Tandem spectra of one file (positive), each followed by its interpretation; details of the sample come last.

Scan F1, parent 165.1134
83.060	232	C4H7N2+ loss of C4H6N2
120.081	95
122.071	999	C6H8N3+ loss of C2H5N
124.087	577	C6H10N3+ loss of C2H3N
125.082	89	C5H9N4+ loss of C3H4
148.087	159	C8H10N3+ loss of NH3
165.113	251	C8H13N4+ precursor
Annotation: Composition C8H13N4+; not identified further. (p = 1.00). Retention 9.9 min.

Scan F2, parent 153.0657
70.066	10	C4H8N+ loss of C3HNO2
83.049	15	C5H7O+ loss of C2H2N2O
83.061	13	C4H7N2+ loss of C3H2O2
88.004	25
89.002	45
95.061	40	C5H7N2+ loss of C2H2O2
97.010	14
98.007	22
100.014	15
108.044	17	C6H6NO+ loss of CH3NO
110.060	48	C6H8NO+ loss of HNCO
110.071	25
111.079	53
112.087	51
114.066	23
117.960	11
126.055	26	C6H8NO2+ loss of HCN
135.092	15
136.039	120	C7H6NO2+ loss of NH3
153.066	999	C7H9N2O2+ precursor
Annotation: Ion C7H9N2O2+, likely [M+H]+ of C7H8N2O2; structure open. (p = 0.95). Retention 10.2 min.

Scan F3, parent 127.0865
57.045	71	C2H5N2+ loss of C4H6O
59.061	532	C2H7N2+ loss of C4H4O
68.050	151	C4H6N+ loss of C2H5NO
69.034	274	C4H5O+ loss of C2H6N2
70.065	157	C4H8N+ loss of C2H3NO
81.045	93	C4H5N2+ loss of C2H6O
81.071	58
82.065	95	C5H8N+ loss of CH3NO
84.081	137	C5H10N+ loss of HNCO
85.076	728	C4H9N2+ loss of C2H2O
86.060	125	C4H8NO+ loss of C2H3N
86.096	92
97.076	92	C5H9N2+ loss of CH2O
108.045	121
109.076	123	C6H9N2+ loss of H2O
110.002	56
111.092	447
127.086	999	C6H11N2O+ precursor
Annotation: Composition C6H11N2O+; not identified further. (p = 1.00). Retention 10.3 min.

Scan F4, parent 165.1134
59.061	51	C2H7N2+
81.045	34
83.060	529	C4H7N2+ loss of C4H6N2
109.076	51	C6H9N2+ loss of C2H4N2
120.081	62
121.065	30
122.071	956	C6H8N3+ loss of C2H5N
123.092	65	C7H11N2+ loss of CH2N2
124.087	999	C6H10N3+ loss of C2H3N
125.010	33
125.071	46
125.082	179	C5H9N4+ loss of C3H4
138.102	58	C7H12N3+ loss of HCN
147.092	74
148.087	420	C8H10N3+ loss of NH3
149.083	40	C7H9N4+ loss of CH4
165.114	826	C8H13N4+ precursor
Annotation: Composition C8H13N4+; not identified further. (p = 1.00). Retention 10.5 min.

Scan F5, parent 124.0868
54.034	21	C3H4N+ loss of C3H6N2
56.050	8	C3H6N+ loss of C3H4N2
68.050	5	C4H6N+ loss of C2H4N2
81.045	134	C4H5N2+ loss of C2H5N
82.053	84
83.060	103	C4H7N2+ loss of C2H3N
95.060	7	C5H7N2+ loss of CH3N
96.068	9
97.076	10	C5H9N2+ loss of HCN
107.060	14	C6H7N2+ loss of NH3
124.087	999	C6H10N3+ precursor
Annotation: Composition C6H10N3+; not identified further. (p = 1.00). Retention 10.6 min.

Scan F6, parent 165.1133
83.060	295	C4H7N2+ loss of C4H6N2
95.060	34
120.081	41
122.071	999	C6H8N3+ loss of C2H5N
123.091	45	C7H11N2+ loss of CH2N2
124.087	510	C6H10N3+ loss of C2H3N
125.082	150	C5H9N4+ loss of C3H4
138.102	47	C7H12N3+ loss of HCN
147.092	30
148.087	215	C8H10N3+ loss of NH3
165.113	401	C8H13N4+ precursor
Annotation: Composition C8H13N4+; not identified further. (p = 1.00). Retention 11.0 min.

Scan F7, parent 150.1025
67.029	834	C3H3N2+ loss of C5H9N
68.033	63
68.050	40	C4H6N+ loss of C4H6N2
69.052	37
86.060	140
91.054	223	C7H7+ loss of CH5N3
107.060	233	C6H7N2+ loss of C2H5N
108.068	68
109.076	346	C6H9N2+ loss of C2H3N
110.060	56
110.084	144
133.076	179	C8H9N2+ loss of NH3
134.071	35	C7H8N3+ loss of CH4
150.102	999	C8H12N3+ precursor
Annotation: Composition C8H12N3+; not identified further. (p = 1.00). Retention 11.1 min.

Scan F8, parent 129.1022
56.050	705	C3H6N+ loss of C3H7NO
57.070	34
59.061	203	C2H7N2+ loss of C4H6O
70.065	577	C4H8N+ loss of C2H5NO
71.049	132	C4H7O+ loss of C2H6N2
73.076	31
74.097	54	C4H12N+ loss of C2HNO
84.045	999	C4H6NO+ loss of C2H7N
84.081	485	C5H10N+ loss of CH3NO
87.092	882	C4H11N2+ loss of C2H2O
88.076	121	C4H10NO+ loss of C2H3N
111.092	268	C6H11N2+ loss of H2O
112.076	495	C6H10NO+ loss of NH3
129.102	163	C6H13N2O+ precursor
Annotation: Composition C6H13N2O+; not identified further. (p = 1.00). Retention 11.4 min.

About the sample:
Acquired on: Q Exactive
Method: C18 RP-UHPLC positive mode, Q Exactive
Run type: blank
Study: SEED Grants - - Urine
